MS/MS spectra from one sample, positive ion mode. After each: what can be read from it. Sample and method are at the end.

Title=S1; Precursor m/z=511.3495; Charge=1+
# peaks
60.0560:3 67.0544:2 [C5H7+] 70.0652:13 [C4H8N+] 81.0702:2 [C6H9+] 95.0854:2 [C7H11+] 112.0871:6 [C5H10N3+]
115.0868:6 [C5H11N2O+] 116.0708:11 [C5H10NO2+] 130.0982:2 [C5H12N3O+] 158.0927:21 [C6H12N3O2+] 175.1192:15 [C6H15N4O2+] 301.2177:3
404.2902:2 [C23H38N3O3+] 458.3026:2 [C26H40N3O4+] 475.3327:2 476.3096:3 493.3394:25 [C26H45N4O5+] 511.3516:100 [C26H47N4O6+ precursor]
Call: Ion C26H47N4O6+, likely [M+H]+ of C26H46N4O6; structure open. Estimated probability 0.95. Retention time: 10.1 min. CE 32.
Ranked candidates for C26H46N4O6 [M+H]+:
CCCCCC(O)C=CC1C(O)CC(=O)C1CCCCCCC(=O)NC(CCCNC(=N)N)C(=O)O (in silico), p=0.09
CCCCCC(O)C=CC1C2CC(OO2)C1CCCCCCC(=O)NC(CCCNC(=N)N)C(=O)O (in silico), p=0.03
not listed, p=0.88

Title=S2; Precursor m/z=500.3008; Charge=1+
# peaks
69.0700:2 [C5H9+] 81.0706:1 [C6H9+] 105.0702:2 [C8H9+] 106.0655:1 [C7H8N+] 120.0809:3 [C8H10N+] 145.1018:1 [C11H13+]
159.1174:1 [C12H15+] 222.1489:1 [C13H20NO2+] 236.1639:1 [C14H22NO2+] 294.1710:1 [C16H24NO4+] 324.1962:6 [C21H26NO2+] 338.2073:1
370.1977:2 384.2187:1 [C23H30NO4+] 436.2845:5 [C28H38NO3+] 454.2953:9 [C28H40NO4+] 482.2894:5 [C29H40NO5+] 500.3010:100 [C29H42NO6+ precursor]
Call: Composition C29H42NO6+; not identified further. Estimated probability 0.99. Retention time: 10.0 min. CE 32.

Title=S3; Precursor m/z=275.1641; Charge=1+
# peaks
81.0700:46 [C6H9+] 83.0858:25 [C6H11+] 91.0544:47 [C7H7+] 93.0698:29 [C7H9+] 95.0856:40 [C7H11+] 105.0700:100 [C8H9+]
119.0857:79 [C9H11+] 131.0855:41 [C10H11+] 133.1015:86 [C10H13+] 145.1014:51 [C11H13+] 147.1177:99 [C11H15+] 157.1010:23 [C12H13+]
159.1179:88 [C12H15+] 161.1333:30 [C12H17+] 173.1319:30 [C13H17+] 183.1172:22 [C14H15+] 239.1836:25 257.2002:35
Call: Composition C17H23O3+; not identified further. Estimated probability 0.99. Retention time: 10.0 min. CE 32.

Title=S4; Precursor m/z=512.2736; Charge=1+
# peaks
56.9163:3 60.0561:2 70.0653:9 [C4H8N+] 72.0807:2 84.0812:2 110.0713:2
112.0879:3 115.0874:3 116.0710:5 [C5H10NO2+] 140.0685:20 [C5H11NNaO2+] 158.0917:10 [C6H12N3O2+] 175.1195:8
176.1201:2 339.1942:5 [C20H28NaO3+] 357.2036:100 467.2466:3 493.3376:9 494.3503:7
Call: Composition C26H39N3NaO6+; not identified further. This ion alone may not settle the call. Estimated probability 0.94. Retention time: 10.0 min. CE 32.

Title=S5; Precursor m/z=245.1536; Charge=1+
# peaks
55.0182:7 [C3H3O+] 91.0545:7 [C7H7+] 105.0703:13 [C8H9+] 119.0857:15 [C9H11+] 129.0704:9 [C10H9+] 133.0652:36 [C9H9O+]
133.1001:8 143.0860:8 [C11H11+] 147.0808:31 [C10H11O+] 157.0650:9 [C11H9O+] 161.0964:7 [C11H13O+] 175.0759:11 [C11H11O2+]
185.1328:9 [C14H17+] 189.1639:7 [C14H21+] 201.1277:13 [C14H17O+] 203.1433:16 [C14H19O+] 217.1589:39 [C15H21O+] 245.1539:100 [C16H21O2+ precursor]
Call: Composition C16H21O2+; not identified further. Possibly formed in the source. Estimated probability 0.99. Retention time: 10.1 min. CE 32.

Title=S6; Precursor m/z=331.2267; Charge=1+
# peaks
81.0702:8 [C6H9+] 93.0698:8 [C7H9+] 95.0857:9 [C7H11+] 105.0701:8 [C8H9+] 107.0858:7 [C8H11+] 131.0861:8 [C10H11+]
143.0858:7 [C11H11+] 145.1015:10 [C11H13+] 157.1019:8 [C12H13+] 159.1170:10 [C12H15+] 171.1164:10 [C13H15+] 183.1172:8 [C14H15+]
185.1327:6 [C14H17+] 201.1280:19 [C14H17O+] 271.2081:11 281.1903:17 [C20H25O+] 299.2008:100 [C20H27O2+] 331.2316:23
Call: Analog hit: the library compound | CCCCC=CC=CC1=C(C=CCCCCC(=O)O)CCC1=O | [M+H]+ | delta +14.0157 | +CH2. 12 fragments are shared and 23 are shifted. Ion C21H31O3+, neutral C21H30O3. Reads as one more CH2 (methylated form or homolog). The formula is firmer than the structure. Retention time: 10.0 min. CE 32.

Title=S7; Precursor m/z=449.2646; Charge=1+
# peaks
87.0554:4 [C3H7N2O+] 179.1188:2 [C10H15N2O+] 223.1075:5 [C11H15N2O3+] 230.1178:3 [C14H16NO2+] 232.1329:4 [C14H18NO2+] 234.1488:2 [C14H20NO2+]
317.2127:2 334.2375:5 [C20H32NO3+] 344.2223:5 [C21H30NO3+] 346.2400:2 386.2329:4 [C23H32NO4+] 403.2603:2 [C23H35N2O4+]
404.2433:5 [C23H34NO5+] 405.2740:4 [C23H37N2O4+] 414.2280:2 [C24H32NO5+] 431.2535:4 [C24H35N2O5+] 432.2381:9 [C24H34NO6+] 449.2644:100 [C24H37N2O6+ precursor]
Call: Ion C24H37N2O6+, likely [M+H]+ of C24H36N2O6; structure open. Estimated probability 0.81. Retention time: 10.0 min. CE 32.

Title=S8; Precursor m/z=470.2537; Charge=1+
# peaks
107.0495:2 [C7H7O+] 119.0492:2 [C8H7O+] 121.0650:2 [C8H9O+] 123.0445:3 [C7H7O2+] 129.0700:2 [C10H9+] 131.0863:2 [C10H11+]
147.0441:2 [C9H7O2+] 206.1173:3 [C12H16NO2+] 208.1695:2 [C13H22NO+] 212.1075:2 [C14H14NO+] 226.1228:3 [C15H16NO+] 258.1130:2 [C15H16NO3+]
272.1286:11 [C16H18NO3+] 306.2066:4 [C18H28NO3+] 310.1447:2 [C19H20NO3+] 424.2488:9 [C26H34NO4+] 452.2436:2 [C27H34NO5+] 470.2542:100 [C27H36NO6+ precursor]
Call: Composition C27H36NO6+; not identified further. Estimated probability 0.99. Retention time: 10.0 min. CE 32.

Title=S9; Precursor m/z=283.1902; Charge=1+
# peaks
93.0700:7 [C7H9+] 105.0702:6 [C8H9+] 117.0697:9 [C9H9+] 119.0858:6 [C9H11+] 131.0854:18 [C10H11+] 145.1010:8 [C11H13+]
149.0962:7 [C10H13O+] 161.1335:7 [C12H17+] 177.0915:6 185.1329:6 [C14H17+] 187.1482:30 [C14H19+] 191.1059:7
201.1646:6 [C15H21+] 219.1752:7 [C15H23O+] 221.1525:7 229.1586:11 [C16H21O+] 247.1694:100 [C16H23O2+] 265.1796:24 [C16H25O3+]
Call: Composition C16H27O4+; not identified further. Estimated probability 0.99. Retention time: 10.1 min. CE 32.

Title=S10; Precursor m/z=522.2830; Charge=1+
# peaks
58.0275:3 58.0345:1 84.0807:1 165.0897:2 [C8H14NaO2+] 171.1185:1 326.2106:1
336.1930:2 [C20H27NNaO2+] 341.2085:4 [C20H30NaO3+] 348.1899:3 358.2388:1 359.2198:7 [C20H32NaO4+] 362.2124:1
374.2325:1 438.2991:3 [C26H41NNaO3+] 460.2823:33 [C28H39NNaO3+] 478.2932:37 [C28H41NNaO4+] 504.2713:2 [C29H39NNaO5+] 522.2836:100 [C29H41NNaO6+ precursor]
Call: Ion C29H41NNaO6+, likely [M+Na]+ of C29H41NO6; structure open. Estimated probability 0.91. Retention time: 10.0 min. CE 32.

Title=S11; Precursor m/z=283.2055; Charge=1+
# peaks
95.0858:4 [C7H11+] 129.0702:5 [C10H9+] 143.0857:10 [C11H11+] 145.1013:5 [C11H13+] 157.1011:8 [C12H13+] 169.1009:5 [C13H13+]
171.1169:23 [C13H15+] 181.1006:5 [C14H13+] 183.1171:19 [C14H15+] 185.1326:20 [C14H17+] 195.1167:6 [C15H15+] 197.1328:6 [C15H17+]
199.1482:9 [C15H19+] 209.1325:10 [C16H17+] 223.1479:5 [C17H19+] 225.1644:7 [C17H21+] 265.1948:15 [C20H25+] 283.2058:100 [C20H27O+ precursor]
Call: Composition C20H27O+; not identified further. Estimated probability 1.00. Retention time: 10.0 min. CE 32.

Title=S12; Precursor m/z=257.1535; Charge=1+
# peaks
91.0544:25 [C7H7+] 117.0700:45 [C9H9+] 129.0701:38 [C10H9+] 131.0858:92 [C10H11+] 143.0857:75 [C11H11+] 145.0656:23 [C10H9O+]
145.1021:93 [C11H13+] 155.0858:33 [C12H11+] 157.1013:68 [C12H13+] 159.0816:63 [C11H11O+] 159.1178:100 [C12H15+] 169.1014:38 [C13H13+]
171.1163:37 [C13H15+] 183.1165:53 [C14H15+] 197.1325:43 [C15H17+] 199.1485:67 [C15H19+] 211.1488:30 [C16H19+] 239.1811:81
Call: Composition C17H21O2+; not identified further. Estimated probability 1.00. Retention time: 10.0 min. CE 32.

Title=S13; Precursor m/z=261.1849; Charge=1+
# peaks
67.0543:3 [C5H7+] 81.0702:4 [C6H9+] 91.0544:12 [C7H7+] 93.0696:3 [C7H9+] 95.0857:3 [C7H11+] 105.0701:16 [C8H9+]
107.0852:4 [C8H11+] 117.0697:3 [C9H9+] 119.0858:15 [C9H11+] 131.0857:7 [C10H11+] 133.1014:23 [C10H13+] 143.0857:3 [C11H11+]
145.1014:12 [C11H13+] 147.1174:16 [C11H15+] 159.1172:9 [C12H15+] 225.1653:4 243.1767:4 261.1852:100 [C17H25O2+ precursor]
Call: Composition C17H25O2+; not identified further. Estimated probability 0.99. Retention time: 10.0 min. CE 32.

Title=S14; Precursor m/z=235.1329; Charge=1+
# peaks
79.0543:31 [C6H7+] 81.0700:36 [C6H9+] 91.0547:37 [C7H7+] 93.0702:42 [C7H9+] 105.0698:39 [C8H9+] 107.0494:42 [C7H7O+]
107.0855:45 [C8H11+] 119.0862:38 [C9H11+] 121.0648:66 [C8H9O+] 121.1004:36 [C9H13+] 133.0652:42 [C9H9O+] 137.0596:73 [C8H9O2+]
147.0801:28 [C10H11O+] 147.1167:31 [C11H15+] 171.1165:60 [C13H15+] 189.1282:100 [C13H17O+] 199.1124:45 [C14H15O+] 217.1221:82 [C14H17O2+]
Call: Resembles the [M+H-2H2O]+ spectrum of Dihydroartemisinin (CC1CCC2C(C)C(O)OC3OC4(C)CCC1C32OO4, m/z 249.1485); the precursor differs by -CH2. 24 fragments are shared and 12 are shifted. Ion formula C14H19O3+. The formula is firmer than the structure. Retention time: 10.0 min. CE 32.

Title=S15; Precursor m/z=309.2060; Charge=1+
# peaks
81.0699:14 [C6H9+] 93.0700:12 [C7H9+] 119.0852:13 [C9H11+] 121.1011:14 [C9H13+] 131.0859:17 [C10H11+] 145.1013:17 [C11H13+]
157.1015:13 [C12H13+] 175.1125:13 [C12H15O+] 227.1796:11 [C17H23+] 231.1756:11 235.1328:13 [C14H19O3+] 245.1898:17 [C17H25O+]
255.1754:18 [C18H23O+] 263.2006:11 [C17H27O2+] 273.1848:100 [C18H25O2+] 277.0513:12 291.1956:75 [C18H27O3+] 309.2094:49 [C18H29O4+ precursor]
Call: Composition C18H29O4+; not identified further. Estimated probability 1.00. Retention time: 10.0 min. CE 32.

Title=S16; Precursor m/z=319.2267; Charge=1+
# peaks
81.0700:16 [C6H9+] 93.0701:15 [C7H9+] 95.0857:16 [C7H11+] 105.0700:19 [C8H9+] 107.0856:13 [C8H11+] 119.0857:15 [C9H11+]
131.0859:29 [C10H11+] 133.1013:18 [C10H13+] 145.1015:39 [C11H13+] 147.1169:15 [C11H15+] 159.1170:17 [C12H15+] 171.1171:17 [C13H15+]
173.1328:14 [C13H17+] 185.1324:16 [C14H17+] 261.1850:38 [C17H25O2+] 283.2060:27 [C20H27O+] 301.2161:100 [C20H29O2+] 319.2271:77 [C20H31O3+ precursor]
Call: Composition C20H31O3+; not identified further. Estimated probability 1.00. Retention time: 10.0 min. CE 32.

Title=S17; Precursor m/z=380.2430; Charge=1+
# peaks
71.0857:1 [C5H11+] 99.0807:1 [C6H11O+] 148.0763:3 [C9H10NO+] 160.1122:2 [C11H14N+] 162.0913:1 [C10H12NO+] 180.1022:2 [C10H14NO2+]
202.1228:5 [C13H16NO+] 218.1540:1 [C14H20NO+] 220.1327:2 [C13H18NO2+] 244.1698:1 [C16H22NO+] 262.1800:6 [C16H24NO2+] 274.2175:1 [C18H28NO+]
280.1917:4 [C16H26NO3+] 316.2274:21 [C20H30NO2+] 334.2378:14 [C20H32NO3+] 344.2208:1 362.2329:12 [C21H32NO4+] 380.2431:100 [C21H34NO5+ precursor]
Call: Composition C21H34NO5+; not identified further. Estimated probability 0.99. Retention time: 10.1 min. CE 32.

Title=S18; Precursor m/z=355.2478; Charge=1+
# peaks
81.0701:27 [C6H9+] 85.0650:18 [C5H9O+] 93.0703:18 [C7H9+] 95.0857:26 [C7H11+] 105.0700:22 [C8H9+] 107.0860:18 [C8H11+]
131.0866:22 [C10H11+] 133.1018:15 [C10H13+] 145.1019:33 [C11H13+] 147.1178:16 [C11H15+] 159.1180:18 185.1339:16
261.1857:33 [C17H25O2+] 275.2028:15 283.2053:30 [C20H27O+] 301.2160:100 [C20H29O2+] 319.2276:55 [C20H31O3+] 337.2370:14 [C20H33O4+]
Call: Composition C20H35O5+; not identified further. Estimated probability 1.00. Retention time: 10.0 min. CE 32.
Ranked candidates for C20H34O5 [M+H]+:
CC1CCC2(CO)C(C(=O)O)=CCCC2C1(C)CCC(CO)CCO, p=0.06
dinoprost, CCCCCC(O)C=CC1C(O)CC(O)C1CC=CCCCC(=O)O, p=0.05
not listed, p=0.89

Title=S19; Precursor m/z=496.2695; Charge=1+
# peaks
107.0493:4 [C7H7O+] 108.0812:2 [C7H10N+] 119.0497:1 [C8H7O+] 121.0652:2 [C8H9O+] 123.0444:3 [C7H7O2+] 147.0442:1 [C9H7O2+]
206.1545:1 [C13H20NO+] 226.1223:3 [C15H16NO+] 234.1497:2 [C14H20NO2+] 258.1117:1 272.1281:9 [C16H18NO3+] 332.2225:4 [C20H30NO3+]
344.2228:3 [C21H30NO3+] 398.1929:1 427.2043:1 450.2641:7 [C28H36NO4+] 478.2592:3 [C29H36NO5+] 496.2695:100 [C29H38NO6+ precursor]
Call: Best ion formula, uncertain: C29H38NO6+. Estimated probability 0.76. Retention time: 10.0 min. CE 32.

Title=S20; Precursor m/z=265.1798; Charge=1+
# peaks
67.0544:12 [C5H7+] 93.0701:11 [C7H9+] 105.0701:10 [C8H9+] 109.1014:16 [C8H13+] 117.0701:11 [C9H9+] 119.0856:10 [C9H11+]
121.0651:12 [C8H9O+] 131.0858:23 [C10H11+] 135.0808:12 [C9H11O+] 145.1014:14 [C11H13+] 149.0967:11 [C10H13O+] 181.0861:9 [C10H13O3+]
187.1480:44 [C14H19+] 201.1641:11 [C15H21+] 219.1744:18 [C15H23O+] 229.1587:17 [C16H21O+] 247.1691:100 [C16H23O2+] 265.1807:62 [C16H25O3+ precursor]
Call: Composition C16H25O3+; not identified further. Estimated probability 1.00. Retention time: 10.0 min. CE 32.

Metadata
Organism: Homo sapiens
Mass spectrometer: Thermo Q Exactive HF-X Orbitrap
Study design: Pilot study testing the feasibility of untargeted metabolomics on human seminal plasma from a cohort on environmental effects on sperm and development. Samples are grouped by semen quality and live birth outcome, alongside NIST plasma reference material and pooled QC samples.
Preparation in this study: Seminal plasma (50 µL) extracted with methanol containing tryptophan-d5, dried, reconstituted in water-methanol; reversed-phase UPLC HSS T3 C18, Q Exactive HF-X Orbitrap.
Birth outcome: Live birth
Clinical group: low semen quality
Material: seminal plasma
Sample: seminal quality: LSQ
Study: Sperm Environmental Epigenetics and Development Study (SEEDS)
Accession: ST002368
